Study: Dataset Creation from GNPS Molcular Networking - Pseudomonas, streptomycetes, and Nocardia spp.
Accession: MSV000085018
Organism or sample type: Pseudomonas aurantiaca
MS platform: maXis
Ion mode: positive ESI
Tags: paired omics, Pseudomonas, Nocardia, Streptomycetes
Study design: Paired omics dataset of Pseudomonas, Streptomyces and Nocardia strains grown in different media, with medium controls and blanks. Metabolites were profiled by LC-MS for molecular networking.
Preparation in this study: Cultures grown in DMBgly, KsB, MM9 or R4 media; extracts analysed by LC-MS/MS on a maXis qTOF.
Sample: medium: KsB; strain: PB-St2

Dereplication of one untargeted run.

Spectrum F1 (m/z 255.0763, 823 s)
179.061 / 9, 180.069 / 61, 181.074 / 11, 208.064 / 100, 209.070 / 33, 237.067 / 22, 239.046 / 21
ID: Ion C14H11N2O3+, likely [M+H]+ of C14H10N2O3; structure open. Estimated probability 0.97.
Chance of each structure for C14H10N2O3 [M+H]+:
- 6-methoxyphenazine-1-carboxylic acid, COc1cccc2nc3c(C(=O)O)cccc3nc12, p=0.18
- not listed, p=0.82
Peak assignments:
- 179.061 C12H7N2+ (C2H4O3 lost)
- 180.069 C12H8N2+•
- 208.064 C13H8N2O+•
- 237.067 C14H9N2O2+ (H2O lost)
- 239.046 C13H7N2O3+ (CH4 lost)

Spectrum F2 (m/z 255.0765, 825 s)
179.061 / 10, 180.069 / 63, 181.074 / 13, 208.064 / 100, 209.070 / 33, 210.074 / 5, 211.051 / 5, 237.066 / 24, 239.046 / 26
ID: Ion C14H11N2O3+, likely [M+H]+ of C14H10N2O3; structure open. Estimated probability 0.97.
Chance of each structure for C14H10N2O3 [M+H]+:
- 6-methoxyphenazine-1-carboxylic acid, COc1cccc2nc3c(C(=O)O)cccc3nc12, p=0.18
- not listed, p=0.82
Peak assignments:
- 179.061 C12H7N2+ (C2H4O3 lost)
- 180.069 C12H8N2+•
- 208.064 C13H8N2O+•
- 211.051 C12H7N2O2+ (C2H4O lost)
- 237.066 C14H9N2O2+ (H2O lost)
- 239.046 C13H7N2O3+ (CH4 lost)

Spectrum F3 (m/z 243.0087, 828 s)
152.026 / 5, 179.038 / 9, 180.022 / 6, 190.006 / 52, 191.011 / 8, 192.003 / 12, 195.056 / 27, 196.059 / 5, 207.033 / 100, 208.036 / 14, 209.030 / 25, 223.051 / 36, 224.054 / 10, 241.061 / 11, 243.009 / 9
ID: Ion C10H9Cl2N2O+, likely [M+H]+ of C10H8Cl2N2O; structure open. Estimated probability 0.96.
Peak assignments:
- 152.026 C8H7ClN+ (C2H2ClNO lost)
- 179.038 C9H8ClN2+ (CHClO lost)
- 180.022 C9H7ClNO+ (CH2ClN lost)
- 190.006 C7H8Cl2N2+•
- 207.033 C10H8ClN2O+ (HCl lost)
- 243.009 C10H9Cl2N2O+ precursor

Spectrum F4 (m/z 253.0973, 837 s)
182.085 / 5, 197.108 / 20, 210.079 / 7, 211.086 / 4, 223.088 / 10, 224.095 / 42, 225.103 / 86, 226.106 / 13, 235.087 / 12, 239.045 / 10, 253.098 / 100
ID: The ion is C15H13N2O2+. Estimated probability 1.00.
Peak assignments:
- 197.108 C13H13N2+ (C2O2 lost)
- 223.088 C14H11N2O+ (CH2O lost)
- 224.095 C14H12N2O+•
- 225.103 C14H13N2O+ (CO lost)
- 235.087 C15H11N2O+ (H2O lost)
- 253.098 C15H13N2O2+ precursor

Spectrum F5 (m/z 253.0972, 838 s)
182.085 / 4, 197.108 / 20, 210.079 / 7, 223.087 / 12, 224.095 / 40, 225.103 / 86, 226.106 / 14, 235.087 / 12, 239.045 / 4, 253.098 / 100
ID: The ion is C15H13N2O2+. Estimated probability 1.00.
Peak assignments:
- 197.108 C13H13N2+ (C2O2 lost)
- 223.087 C14H11N2O+ (CH2O lost)
- 224.095 C14H12N2O+•
- 225.103 C14H13N2O+ (CO lost)
- 235.087 C15H11N2O+ (H2O lost)
- 253.098 C15H13N2O2+ precursor

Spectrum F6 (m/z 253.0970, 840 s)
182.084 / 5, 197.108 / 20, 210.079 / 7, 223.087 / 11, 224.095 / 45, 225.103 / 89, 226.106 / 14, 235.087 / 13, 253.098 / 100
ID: The ion is C15H13N2O2+. Estimated probability 1.00.
Peak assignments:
- 197.108 C13H13N2+ (C2O2 lost)
- 223.087 C14H11N2O+ (CH2O lost)
- 224.095 C14H12N2O+•
- 225.103 C14H13N2O+ (CO lost)
- 235.087 C15H11N2O+ (H2O lost)
- 253.098 C15H13N2O2+ precursor

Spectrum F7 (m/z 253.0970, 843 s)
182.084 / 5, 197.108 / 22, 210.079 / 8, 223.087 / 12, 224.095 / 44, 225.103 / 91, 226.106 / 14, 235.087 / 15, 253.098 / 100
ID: Ion C15H13N2O2+, likely [M+H]+ of C15H12N2O2; structure open. Estimated probability 0.97.
Peak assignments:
- 197.108 C13H13N2+ (C2O2 lost)
- 223.087 C14H11N2O+ (CH2O lost)
- 224.095 C14H12N2O+•
- 225.103 C14H13N2O+ (CO lost)
- 235.087 C15H11N2O+ (H2O lost)
- 253.098 C15H13N2O2+ precursor

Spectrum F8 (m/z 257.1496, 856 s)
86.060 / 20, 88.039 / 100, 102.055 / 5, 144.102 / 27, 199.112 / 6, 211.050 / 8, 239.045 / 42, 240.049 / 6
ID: The ion is C12H21N2O4+. Class: Carboxylic acids and derivatives. Estimated probability 0.93.
Peak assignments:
- 86.060 C4H8NO+
- 88.039 C3H6NO2+
- 102.055 C4H8NO2+
- 144.102 C7H14NO2+

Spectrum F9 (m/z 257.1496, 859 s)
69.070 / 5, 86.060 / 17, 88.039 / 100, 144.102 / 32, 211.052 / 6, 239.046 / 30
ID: The ion is C12H21N2O4+. Estimated probability 0.93.
Peak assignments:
- 69.070 C5H9+
- 86.060 C4H8NO+
- 88.039 C3H6NO2+
- 144.102 C7H14NO2+

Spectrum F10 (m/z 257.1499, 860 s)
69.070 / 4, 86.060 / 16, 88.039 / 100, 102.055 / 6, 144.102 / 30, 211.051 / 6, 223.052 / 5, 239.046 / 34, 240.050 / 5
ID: The ion is C12H21N2O4+. Class: Carboxylic acids and derivatives. Estimated probability 0.93.
Peak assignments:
- 69.070 C5H9+
- 86.060 C4H8NO+
- 88.039 C3H6NO2+
- 102.055 C4H8NO2+
- 144.102 C7H14NO2+

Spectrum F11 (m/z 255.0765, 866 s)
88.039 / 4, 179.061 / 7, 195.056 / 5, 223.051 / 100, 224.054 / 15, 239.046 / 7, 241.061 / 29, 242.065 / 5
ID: Ion C14H11N2O3+, likely [M+H]+ of C14H10N2O3; structure open. Estimated probability 0.99.
Chance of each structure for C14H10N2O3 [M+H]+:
- methyl 2-hydroxyphenazine-1-carboxylate, COC(=O)c1c(O)ccc2nc3ccccc3nc12, p=0.09
- methyl 4-oxo-1H-1,10-phenanthroline-3-carboxylate, COC(=O)c1c[nH]c2c(ccc3cccnc32)c1=O (in silico), p=0.06
- COC1OC(=O)c2ncc3[nH]c4ccccc4c3c21, p=0.05
- not listed, p=0.80
Peak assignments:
- 179.061 C12H7N2+ (C2H4O3 lost)
- 195.056 C12H7N2O+ (C2H4O2 lost)
- 223.051 C13H7N2O2+ (CH4O lost)
- 239.046 C13H7N2O3+ (CH4 lost)
- 241.061 C13H9N2O3+ (CH2 lost)

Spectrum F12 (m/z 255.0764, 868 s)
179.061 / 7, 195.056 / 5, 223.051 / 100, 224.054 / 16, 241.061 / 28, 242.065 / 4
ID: Ion C14H11N2O3+, likely [M+H]+ of C14H10N2O3; structure open. Estimated probability 0.99.
Chance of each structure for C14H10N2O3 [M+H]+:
- methyl 2-hydroxyphenazine-1-carboxylate, COC(=O)c1c(O)ccc2nc3ccccc3nc12, p=0.09
- methyl 4-oxo-1H-1,10-phenanthroline-3-carboxylate, COC(=O)c1c[nH]c2c(ccc3cccnc32)c1=O (in silico), p=0.06
- COC1OC(=O)c2ncc3[nH]c4ccccc4c3c21, p=0.05
- not listed, p=0.80
Peak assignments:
- 179.061 C12H7N2+ (C2H4O3 lost)
- 195.056 C12H7N2O+ (C2H4O2 lost)
- 223.051 C13H7N2O2+ (CH4O lost)
- 241.061 C13H9N2O3+ (CH2 lost)

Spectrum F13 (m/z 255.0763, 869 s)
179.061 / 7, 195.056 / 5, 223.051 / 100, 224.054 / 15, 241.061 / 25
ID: Ion C14H11N2O3+, likely [M+H]+ of C14H10N2O3; structure open. Estimated probability 0.99.
Chance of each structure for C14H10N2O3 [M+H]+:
- methyl 2-hydroxyphenazine-1-carboxylate, COC(=O)c1c(O)ccc2nc3ccccc3nc12, p=0.09
- methyl 4-oxo-1H-1,10-phenanthroline-3-carboxylate, COC(=O)c1c[nH]c2c(ccc3cccnc32)c1=O (in silico), p=0.06
- COC1OC(=O)c2ncc3[nH]c4ccccc4c3c21, p=0.05
- not listed, p=0.80
Peak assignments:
- 179.061 C12H7N2+ (C2H4O3 lost)
- 195.056 C12H7N2O+ (C2H4O2 lost)
- 223.051 C13H7N2O2+ (CH4O lost)
- 241.061 C13H9N2O3+ (CH2 lost)

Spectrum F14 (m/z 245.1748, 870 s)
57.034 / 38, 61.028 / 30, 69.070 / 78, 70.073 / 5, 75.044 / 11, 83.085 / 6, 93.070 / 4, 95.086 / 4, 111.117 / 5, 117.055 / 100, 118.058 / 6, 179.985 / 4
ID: Ion C13H25O4+, likely [M+H]+ of C13H24O4; structure open. Estimated probability 0.86.
Peak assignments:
- 57.034 C3H5O+
- 61.028 C2H5O2+
- 69.070 C5H9+
- 75.044 C3H7O2+
- 83.085 C6H11+
- 93.070 C7H9+
- 95.086 C7H11+
- 111.117 C8H15+
- 117.055 C5H9O3+

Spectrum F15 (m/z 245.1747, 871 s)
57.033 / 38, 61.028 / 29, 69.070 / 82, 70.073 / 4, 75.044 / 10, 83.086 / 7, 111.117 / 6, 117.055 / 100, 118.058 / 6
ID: Ion C13H25O4+, likely [M+H]+ of C13H24O4; structure open. Estimated probability 0.86.
Peak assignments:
- 57.033 C3H5O+
- 61.028 C2H5O2+
- 69.070 C5H9+
- 75.044 C3H7O2+
- 83.086 C6H11+
- 111.117 C8H15+
- 117.055 C5H9O3+

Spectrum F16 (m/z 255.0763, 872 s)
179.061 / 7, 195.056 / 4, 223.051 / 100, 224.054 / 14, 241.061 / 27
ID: Ion C14H11N2O3+, likely [M+H]+ of C14H10N2O3; structure open. Estimated probability 0.99.
Chance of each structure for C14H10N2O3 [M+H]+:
- methyl 2-hydroxyphenazine-1-carboxylate, COC(=O)c1c(O)ccc2nc3ccccc3nc12, p=0.09
- methyl 4-oxo-1H-1,10-phenanthroline-3-carboxylate, COC(=O)c1c[nH]c2c(ccc3cccnc32)c1=O (in silico), p=0.06
- COC1OC(=O)c2ncc3[nH]c4ccccc4c3c21, p=0.05
- not listed, p=0.80
Peak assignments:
- 179.061 C12H7N2+ (C2H4O3 lost)
- 195.056 C12H7N2O+ (C2H4O2 lost)
- 223.051 C13H7N2O2+ (CH4O lost)
- 241.061 C13H9N2O3+ (CH2 lost)

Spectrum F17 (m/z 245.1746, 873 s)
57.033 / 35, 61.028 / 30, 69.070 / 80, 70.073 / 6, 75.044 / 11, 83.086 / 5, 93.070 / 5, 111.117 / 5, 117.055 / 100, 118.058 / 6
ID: Ion C13H25O4+, likely [M+H]+ of C13H24O4; structure open. Estimated probability 0.86.
Peak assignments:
- 57.033 C3H5O+
- 61.028 C2H5O2+
- 69.070 C5H9+
- 75.044 C3H7O2+
- 83.086 C6H11+
- 93.070 C7H9+
- 111.117 C8H15+
- 117.055 C5H9O3+

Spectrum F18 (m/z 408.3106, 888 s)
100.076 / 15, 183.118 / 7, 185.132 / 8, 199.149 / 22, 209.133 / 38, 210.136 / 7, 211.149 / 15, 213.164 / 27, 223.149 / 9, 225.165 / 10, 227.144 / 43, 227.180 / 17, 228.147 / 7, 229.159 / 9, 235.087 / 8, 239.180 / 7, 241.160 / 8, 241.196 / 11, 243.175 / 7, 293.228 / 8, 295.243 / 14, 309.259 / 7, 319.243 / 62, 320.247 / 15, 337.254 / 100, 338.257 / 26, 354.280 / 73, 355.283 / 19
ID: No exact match. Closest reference: glycocholic acid, CC(CCC(=O)NCC(=O)O)C1CCC2C3C(O)CC4CC(O)CCC4(C)C3CC(O)C12C ([M+H]+ 466.3163), shifted by -58.0055 (-C2H2O2). Likely C24H41NO4, observed as [M+H]+. The link is tentative.
Peak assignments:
- 100.076 C5H10NO+
- 183.118 C14H15+
- 185.132 C14H17+
- 199.149 C15H19+
- 209.133 C16H17+
- 211.149 C16H19+
- 213.164 C16H21+
- 223.149 C17H19+
- 293.228 C22H29+
- 295.243 C22H31+
- 309.259 C23H33+ (CH9NO4 lost)
- 319.243 C24H31+ (H11NO4 lost)
- 337.254 C24H33O+ (H9NO3 lost)
- 354.280 C24H36NO+ (3 H2O lost)

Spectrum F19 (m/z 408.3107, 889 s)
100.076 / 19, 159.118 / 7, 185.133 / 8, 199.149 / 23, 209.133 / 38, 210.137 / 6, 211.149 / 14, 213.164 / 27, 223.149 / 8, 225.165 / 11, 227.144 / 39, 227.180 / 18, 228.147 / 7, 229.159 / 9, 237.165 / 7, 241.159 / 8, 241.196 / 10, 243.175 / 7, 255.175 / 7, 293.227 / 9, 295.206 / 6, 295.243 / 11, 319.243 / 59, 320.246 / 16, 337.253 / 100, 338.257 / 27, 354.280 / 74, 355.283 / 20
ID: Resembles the [M+H]+ spectrum of glycocholic acid (CC(CCC(=O)NCC(=O)O)C1CCC2C3C(O)CC4CC(O)CCC4(C)C3CC(O)C12C, m/z 466.3163); the precursor differs by -C2H2O2. So [M+H]+ of C24H41NO4. The formula is firmer than the structure.
Peak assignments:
- 100.076 C5H10NO+
- 159.118 C12H15+
- 185.133 C14H17+
- 199.149 C15H19+
- 209.133 C16H17+
- 211.149 C16H19+
- 213.164 C16H21+
- 223.149 C17H19+
- 293.227 C22H29+
- 295.206 C21H27O+
- 295.243 C22H31+
- 319.243 C24H31+ (H11NO4 lost)
- 337.253 C24H33O+ (H9NO3 lost)
- 354.280 C24H36NO+ (3 H2O lost)

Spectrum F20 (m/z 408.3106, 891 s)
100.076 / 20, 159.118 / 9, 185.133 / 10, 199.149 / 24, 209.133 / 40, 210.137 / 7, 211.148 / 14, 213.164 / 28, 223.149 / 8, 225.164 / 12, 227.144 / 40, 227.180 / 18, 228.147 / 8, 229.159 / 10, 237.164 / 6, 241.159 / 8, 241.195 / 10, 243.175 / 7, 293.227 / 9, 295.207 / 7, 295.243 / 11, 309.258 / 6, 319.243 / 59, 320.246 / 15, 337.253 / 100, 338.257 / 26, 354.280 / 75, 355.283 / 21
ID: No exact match. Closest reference: glycocholic acid, CC(CCC(=O)NCC(=O)O)C1CCC2C3C(O)CC4CC(O)CCC4(C)C3CC(O)C12C ([M+H]+ 466.3163), shifted by -58.0055 (-C2H2O2). Ion C24H42NO4+, neutral C24H41NO4. Treat the relationship as a lead only.
Peak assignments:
- 100.076 C5H10NO+
- 159.118 C12H15+
- 185.133 C14H17+
- 199.149 C15H19+
- 209.133 C16H17+
- 211.148 C16H19+
- 213.164 C16H21+
- 223.149 C17H19+
- 293.227 C22H29+
- 295.207 C21H27O+
- 295.243 C22H31+
- 309.258 C23H33+ (CH9NO4 lost)
- 319.243 C24H31+ (H11NO4 lost)
- 337.253 C24H33O+ (H9NO3 lost)
- 354.280 C24H36NO+ (3 H2O lost)

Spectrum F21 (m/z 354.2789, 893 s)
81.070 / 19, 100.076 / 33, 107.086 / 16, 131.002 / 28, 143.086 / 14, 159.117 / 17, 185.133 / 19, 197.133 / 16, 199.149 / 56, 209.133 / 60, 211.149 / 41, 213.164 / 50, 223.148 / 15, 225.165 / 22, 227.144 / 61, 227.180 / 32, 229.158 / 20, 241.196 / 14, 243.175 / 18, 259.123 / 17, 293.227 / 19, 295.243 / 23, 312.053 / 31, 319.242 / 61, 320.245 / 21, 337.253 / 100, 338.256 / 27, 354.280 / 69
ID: Ion formula probably C24H36NO+. Estimated probability 0.69. Co-elutes with F19, which gives this ion as a fragment: possibly formed in the source.
Peak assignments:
- 81.070 C6H9+
- 100.076 C5H10NO+
- 107.086 C8H11+
- 143.086 C11H11+
- 159.117 C12H15+
- 185.133 C14H17+
- 197.133 C15H17+
- 199.149 C15H19+
- 209.133 C16H17+
- 211.149 C16H19+
- 213.164 C16H21+
- 223.148 C17H19+
- 225.165 C17H21+
- 227.144 C16H19O+
- 227.180 C17H23+
- 229.158 C16H21O+
- 241.196 C18H25+
- 243.175 C17H23O+
- 293.227 C22H29+ (C2H7NO lost)
- 295.243 C22H31+ (C2H5NO lost)
- 319.242 C24H31+ (H2O + NH3 lost)
- 337.253 C24H33O+ (NH3 lost)
- 354.280 C24H36NO+ precursor

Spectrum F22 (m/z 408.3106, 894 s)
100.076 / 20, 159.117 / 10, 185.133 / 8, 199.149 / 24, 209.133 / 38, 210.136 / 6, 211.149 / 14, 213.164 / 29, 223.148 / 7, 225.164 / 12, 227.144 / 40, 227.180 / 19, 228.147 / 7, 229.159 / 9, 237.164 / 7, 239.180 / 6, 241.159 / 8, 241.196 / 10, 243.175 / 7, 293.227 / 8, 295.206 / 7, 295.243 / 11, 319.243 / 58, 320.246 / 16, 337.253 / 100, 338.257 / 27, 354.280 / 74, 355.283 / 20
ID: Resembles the [M+H]+ spectrum of glycocholic acid (CC(CCC(=O)NCC(=O)O)C1CCC2C3C(O)CC4CC(O)CCC4(C)C3CC(O)C12C, m/z 466.3163); the precursor differs by -C2H2O2. So [M+H]+ of C24H41NO4. The link is tentative.
Peak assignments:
- 100.076 C5H10NO+
- 159.117 C12H15+
- 185.133 C14H17+
- 199.149 C15H19+
- 209.133 C16H17+
- 211.149 C16H19+
- 213.164 C16H21+
- 223.148 C17H19+
- 293.227 C22H29+
- 295.206 C21H27O+
- 295.243 C22H31+
- 319.243 C24H31+ (H11NO4 lost)
- 337.253 C24H33O+ (H9NO3 lost)
- 354.280 C24H36NO+ (3 H2O lost)
